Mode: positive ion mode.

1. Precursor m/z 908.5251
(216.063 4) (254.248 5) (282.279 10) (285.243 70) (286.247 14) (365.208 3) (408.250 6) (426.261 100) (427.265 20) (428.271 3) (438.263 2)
Unknown. Observed at 11.4 min.

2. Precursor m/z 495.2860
(81.034 9)(C5H5O+) (102.055 17)(C4H8NO2+) (107.050 13)(C7H7O+) (107.085 9)(C8H11+) (109.101 15)(C8H13+) (121.101 13)(C9H13+) (122.060 18)(C7H8NO+) (123.044 11)(C7H7O2+) (123.117 8)(C9H15+) (139.087 12)(C7H11N2O+) (140.070 22)(C7H10NO2+) (147.116 15)(C11H15+) (158.081 16)(C7H12NO3+) (165.066 22)(C8H9N2O2+) (166.050 29)(C8H8NO3+) (183.077 31)(C8H11N2O3+) (184.060 11)(C8H10NO4+) (229.159 12)(C16H21O+) (275.103 17)(C14H15N2O4+) (477.273 32)(C29H37N2O4+) (478.278 9) (495.284 100)(C29H39N2O5+ (precursor))
Ion C29H39N2O5+, likely [M+H]+ of C29H38N2O5; structure open. Observed at 10.9 min.
Possible structures for C29H38N2O5 [M+H]+ (probability): Ikarugamycin epoxide, CCC1C(C)CC2C3CC4C=CC(O)=C5C(=O)NC(CCCNC(=O)C=CCC4C3C3OC3C12)C5=O (11%); Xanthobaccin C, CCC1CC2CC3C4CC=CC(=O)NCCCC5NC(=O)C(=C5O)C(=O)C=CC4CC(=O)C3C2C1C (6%); something else (83%)

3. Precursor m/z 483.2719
(69.070 3) (81.070 5)(C6H9+) (83.086 5)(C6H11+) (93.070 3) (95.086 5)(C7H11+) (97.101 4) (98.984 13)(H4O4P+) (107.086 2) (121.101 5)(C9H13+) (135.117 3) (155.010 9)(C3H8O5P+) (173.021 4) (237.221 3) (247.058 3) (311.258 100)(C19H35O3+) (312.261 16) (447.250 5)(C22H40O7P+)
Ion C22H44O9P+, likely [M+H]+ of C22H43O9P; structure open. Class: Glycerophospholipids. Observed at 11.5 min.

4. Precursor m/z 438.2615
(69.070 2) (81.070 4) (83.086 5)(C6H11+) (93.070 3) (95.085 3) (97.102 3) (109.101 2) (121.101 5)(C9H13+) (135.117 3) (266.248 3) (268.264 13)(C17H34NO+) (297.242 100)(C18H33O3+) (298.246 18) (438.260 2)(C20H41NO7P+ (precursor))
Lipid: LPE 15:1 (C20H40NO7P, [M+H]+). Observed at 11.0 min.

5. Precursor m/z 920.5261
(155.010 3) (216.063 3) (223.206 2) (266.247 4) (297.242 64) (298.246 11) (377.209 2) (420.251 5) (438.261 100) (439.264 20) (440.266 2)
No annotation. Observed at 11.3 min.

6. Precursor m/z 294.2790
(69.070 2)(C5H9+) (79.054 2)(C6H7+) (81.070 3)(C6H9+) (83.086 3)(C6H11+) (85.052 1) (93.070 2)(C7H9+) (95.085 2)(C7H11+) (97.102 2) (98.060 10)(C5H8NO+) (112.076 1)(C6H10NO+) (121.102 2)(C9H13+) (135.116 1)(C10H15+) (294.280 100)(C19H36NO+ (precursor))
The ion is C19H36NO+. Observed at 11.1 min.

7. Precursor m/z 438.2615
(69.069 2) (81.070 4) (83.085 6)(C6H11+) (93.070 2) (95.085 4) (97.101 2) (98.984 4) (107.086 2) (109.100 3) (121.102 6)(C9H13+) (123.118 3) (135.116 3) (155.011 3) (173.021 2) (216.064 6) (266.248 11)(C17H32NO+) (297.242 100)(C18H33O3+) (298.246 15) (377.210 5)(C18H34O6P+) (420.252 13)(C20H39NO6P+) (421.253 3) (438.261 30)(C20H41NO7P+ (precursor))
lysophosphatidylethanolamine; LPE 15:1; C20H40NO7P; [M+H]+. Observed at 11.5 min.

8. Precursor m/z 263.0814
(140.050 9)(C10H6N+) (167.061 100)(C11H7N2+) (168.064 13) (185.071 42) (186.075 6) (195.055 8)(C12H7N2O+) (213.066 9)(C12H9N2O2+) (263.082 51)(C16H11N2O2+ (precursor))
The ion is C16H11N2O2+. Observed at 11.1 min.

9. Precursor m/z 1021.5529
(166.086 3) (229.159 3) (253.159 4)(C18H21O+) (279.176 4) (321.186 2) (326.176 3) (392.223 3) (402.208 3) (420.218 9) (421.222 2) (438.230 2) (458.234 3) (475.260 11) (476.260 5) (493.271 18) (494.274 6) (511.281 100)(C29H39N2O6+) (512.284 31) (513.287 5) (1021.554 3)(C58H77N4O12+ (precursor))
The ion is C58H77N4O12+. Observed at 11.4 min.

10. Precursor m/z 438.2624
(69.069 3) (81.070 4)(C6H9+) (83.086 6)(C6H11+) (93.070 3) (95.085 4)(C7H11+) (97.101 3) (109.101 3) (121.101 5)(C9H13+) (135.117 4) (266.247 3) (268.263 44)(C17H34NO+) (269.268 3) (285.242 4)(C17H33O3+) (297.242 100)(C18H33O3+) (298.246 18) (438.263 2)(C20H41NO7P+ (precursor))
Level 3: LPE 15:1 | C20H40NO7P | [M+H]+. Observed at 11.0 min.

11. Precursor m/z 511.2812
(79.055 11)(C6H7+) (91.054 9)(C7H7+) (100.039 13)(C4H6NO2+) (105.070 10)(C8H9+) (107.049 23)(C7H7O+) (109.101 13)(C8H13+) (117.070 10)(C9H9+) (121.101 10)(C9H13+) (126.019 14)(C5H4NO3+) (131.050 13)(C9H7O+) (138.055 13)(C7H8NO2+) (143.085 9)(C11H11+) (145.064 26)(C10H9O+) (164.034 22)(C8H6NO3+) (166.087 10)(C9H12NO2+) (173.096 33)(C12H13O+) (253.158 10)(C18H21O+) (279.174 10)(C20H23O+) (475.258 19)(C29H35N2O4+) (493.270 53)(C29H37N2O5+) (494.272 16) (511.280 100)(C29H39N2O6+ (precursor))
Ion C29H39N2O6+, likely [M+H]+ of C29H38N2O6; structure open. Observed at 11.0 min.
Possible structures for C29H38N2O6 [M+H]+ (probability): Maltophilin, CCC1CC2CC3C4CC=CC(=O)NCCC(O)C5NC(=O)C(=C(O)C=CC4CC(=O)C3C2C1C)C5=O (11%); something else (89%)

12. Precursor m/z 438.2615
(69.070 3) (81.070 5)(C6H9+) (83.085 8)(C6H11+) (93.070 3) (95.085 4)(C7H11+) (97.101 3) (98.984 5)(H4O4P+) (109.101 3) (121.101 6)(C9H13+) (123.117 2) (135.117 4) (155.010 3) (216.063 4)(C5H15NO6P+) (223.206 3) (266.248 13)(C17H32NO+) (267.251 2) (297.242 100)(C18H33O3+) (298.246 17) (377.209 6)(C18H34O6P+) (420.251 15)(C20H39NO6P+) (421.254 3) (438.261 31)(C20H41NO7P+ (precursor))
Level 3: LPE 15:1 | C20H40NO7P | [M+H]+. Observed at 11.3 min.

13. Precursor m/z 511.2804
(79.054 14)(C6H7+) (91.054 8)(C7H7+) (100.039 11)(C4H6NO2+) (107.049 17)(C7H7O+) (109.101 10)(C8H13+) (117.070 9)(C9H9+) (121.101 11)(C9H13+) (126.019 16)(C5H4NO3+) (131.049 12)(C9H7O+) (138.054 11)(C7H8NO2+) (145.065 20)(C10H9O+) (147.116 9)(C11H15+) (164.034 24)(C8H6NO3+) (166.087 9) (173.095 27)(C12H13O+) (183.079 8) (229.158 10)(C16H21O+) (420.217 10)(C26H30NO4+) (475.258 19)(C29H35N2O4+) (493.269 55)(C29H37N2O5+) (494.271 18) (511.279 100)(C29H39N2O6+ (precursor))
Ion C29H39N2O6+, likely [M+H]+ of C29H38N2O6; structure open. Observed at 11.0 min.
Possible structures for C29H38N2O6 [M+H]+ (probability): Maltophilin, CCC1CC2CC3C4CC=CC(=O)NCCC(O)C5NC(=O)C(=C(O)C=CC4CC(=O)C3C2C1C)C5=O (11%); something else (89%)

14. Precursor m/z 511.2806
(79.054 15)(C6H7+) (91.054 10)(C7H7+) (100.039 8)(C4H6NO2+) (107.050 21)(C7H7O+) (109.101 12)(C8H13+) (117.070 12)(C9H9+) (121.102 9)(C9H13+) (126.019 17)(C5H4NO3+) (131.049 12)(C9H7O+) (138.055 11)(C7H8NO2+) (145.064 24)(C10H9O+) (145.101 8)(C11H13+) (164.035 20)(C8H6NO3+) (166.087 11)(C9H12NO2+) (173.096 35)(C12H13O+) (229.160 9)(C16H21O+) (253.159 10)(C18H21O+) (279.174 8)(C20H23O+) (475.259 19)(C29H35N2O4+) (493.270 54)(C29H37N2O5+) (494.274 10) (511.279 100)(C29H39N2O6+ (precursor))
Ion C29H39N2O6+, likely [M+H]+ of C29H38N2O6; structure open. Observed at 11.0 min.
Possible structures for C29H38N2O6 [M+H]+ (probability): Maltophilin, CCC1CC2CC3C4CC=CC(=O)NCCC(O)C5NC(=O)C(=C(O)C=CC4CC(=O)C3C2C1C)C5=O (11%); something else (89%)

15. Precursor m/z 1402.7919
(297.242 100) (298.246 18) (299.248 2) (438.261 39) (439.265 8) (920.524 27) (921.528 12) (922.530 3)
No confident match or formula. Observed at 11.1 min.

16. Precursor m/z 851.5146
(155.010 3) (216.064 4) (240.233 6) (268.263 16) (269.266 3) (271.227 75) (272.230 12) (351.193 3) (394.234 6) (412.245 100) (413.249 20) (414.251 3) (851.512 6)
No confident match or formula. Observed at 10.9 min.

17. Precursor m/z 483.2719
(69.070 3) (81.070 4)(C6H9+) (83.085 6)(C6H11+) (93.070 2) (95.086 5)(C7H11+) (97.101 4) (98.984 13)(H4O4P+) (109.102 2) (121.101 4)(C9H13+) (135.117 4) (155.010 10)(C3H8O5P+) (173.021 3) (237.220 3) (247.058 3) (311.258 100)(C19H35O3+) (312.262 17) (447.251 6)(C22H40O7P+)
Ion C22H44O9P+, likely [M+H]+ of C22H43O9P; structure open. Class: Glycerophospholipids. Observed at 11.5 min.

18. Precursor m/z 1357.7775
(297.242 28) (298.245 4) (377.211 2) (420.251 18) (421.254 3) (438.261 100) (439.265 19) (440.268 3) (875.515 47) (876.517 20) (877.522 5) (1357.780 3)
Not annotated. Observed at 11.3 min.

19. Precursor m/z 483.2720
(69.070 2) (81.070 5)(C6H9+) (83.086 5)(C6H11+) (93.070 2) (95.085 5)(C7H11+) (97.101 4)(C7H13+) (98.984 12)(H4O4P+) (107.085 2) (109.101 2) (121.101 4)(C9H13+) (135.117 3) (155.010 9)(C3H8O5P+) (173.021 4) (237.222 3) (247.058 3) (311.258 100)(C19H35O3+) (312.261 17) (447.251 6)(C22H40O7P+)
Ion C22H44O9P+, likely [M+H]+ of C22H43O9P; structure open. Class: Glycerophospholipids. Observed at 11.2 min.

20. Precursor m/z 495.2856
(70.065 8)(C4H8N+) (102.055 10)(C4H8NO2+) (107.049 9)(C7H7O+) (109.101 14)(C8H13+) (121.101 12)(C9H13+) (122.060 11)(C7H8NO+) (123.044 11)(C7H7O2+) (139.086 12)(C7H11N2O+) (140.071 17)(C7H10NO2+) (147.117 15)(C11H15+) (158.081 10)(C7H12NO3+) (165.066 20)(C8H9N2O2+) (166.050 29)(C8H8NO3+) (183.076 31)(C8H11N2O3+) (184.060 10)(C8H10NO4+) (227.140 9)(C11H19N2O3+) (229.159 13)(C16H21O+) (275.102 16)(C14H15N2O4+) (459.263 10)(C29H35N2O3+) (477.273 31)(C29H37N2O4+) (478.278 9) (495.284 100)(C29H39N2O5+ (precursor))
Ion C29H39N2O5+, likely [M+H]+ of C29H38N2O5; structure open. Observed at 10.9 min.
Possible structures for C29H38N2O5 [M+H]+ (probability): Ikarugamycin epoxide, CCC1C(C)CC2C3CC4C=CC(O)=C5C(=O)NC(CCCNC(=O)C=CCC4C3C3OC3C12)C5=O (13%); Xanthobaccin C, CCC1CC2CC3C4CC=CC(=O)NCCCC5NC(=O)C(=C5O)C(=O)C=CC4CC(=O)C3C2C1C (13%); something else (74%)

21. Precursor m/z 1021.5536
(166.086 3) (229.160 3) (253.160 4) (279.175 4)(C20H23O+) (321.187 3) (326.175 3) (392.223 4) (402.207 3) (420.218 9) (421.221 2) (438.226 3) (458.235 4) (475.260 11) (476.261 4) (493.271 19) (494.274 5) (511.280 100)(C29H39N2O6+) (512.284 31) (513.287 5)
The ion is C58H77N4O12+. Observed at 11.4 min.

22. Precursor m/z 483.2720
(69.070 2) (81.070 4)(C6H9+) (83.086 5)(C6H11+) (93.070 2) (95.085 5)(C7H11+) (97.101 4) (98.984 13)(H4O4P+) (107.085 2) (109.101 3) (121.101 5)(C9H13+) (135.117 4) (155.011 9)(C3H8O5P+) (173.021 4) (237.222 3) (247.058 3) (311.258 100)(C19H35O3+) (312.262 18) (447.251 5)(C22H40O7P+)
Ion C22H44O9P+, likely [M+H]+ of C22H43O9P; structure open. Class: Glycerophospholipids. Observed at 11.3 min.

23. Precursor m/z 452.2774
(69.070 2) (81.070 4) (83.086 5)(C6H11+) (93.070 2) (95.085 5)(C7H11+) (97.101 4) (107.085 2) (109.101 2) (121.101 4) (135.117 3) (280.263 3) (282.279 34)(C18H36NO+) (283.282 3) (311.258 100)(C19H35O3+) (312.261 18) (452.276 3)(C21H43NO7P+ (precursor))
Level 3: LPE 16:1 | C21H42NO7P | [M+H]+. Observed at 11.5 min.

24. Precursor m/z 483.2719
(69.070 2) (81.070 4)(C6H9+) (83.086 5)(C6H11+) (93.070 3) (95.086 5)(C7H11+) (97.101 4) (98.984 13)(H4O4P+) (107.086 2) (109.101 3) (121.102 5)(C9H13+) (135.117 4)(C10H15+) (155.010 9)(C3H8O5P+) (173.021 4)(C3H10O6P+) (237.221 3) (247.058 3) (311.258 100)(C19H35O3+) (312.262 17) (447.251 5)(C22H40O7P+)
Ion C22H44O9P+, likely [M+H]+ of C22H43O9P; structure open. Class: Glycerophospholipids. Observed at 11.5 min.

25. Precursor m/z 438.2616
(69.070 3) (81.070 5)(C6H9+) (83.085 8)(C6H11+) (93.070 3) (95.086 4)(C7H11+) (97.101 3) (98.984 5)(H4O4P+) (109.101 3) (121.101 6)(C9H13+) (123.117 3) (135.117 4)(C10H15+) (155.010 3) (216.063 5)(C5H15NO6P+) (223.206 3) (266.248 13)(C17H32NO+) (267.251 2) (297.242 100)(C18H33O3+) (298.245 17) (377.208 6)(C18H34O6P+) (420.250 16)(C20H39NO6P+) (421.254 3) (438.261 34)(C20H41NO7P+ (precursor))
[M+H]+ of LPE 15:1, C20H40NO7P (rule-based lipid annotation). Observed at 11.3 min.

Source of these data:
Source: Pseudoalteromonas
Mass spectrometer: impact II
Extract: dried (lyophilized) material
Material: bacterial culture from coral isolate
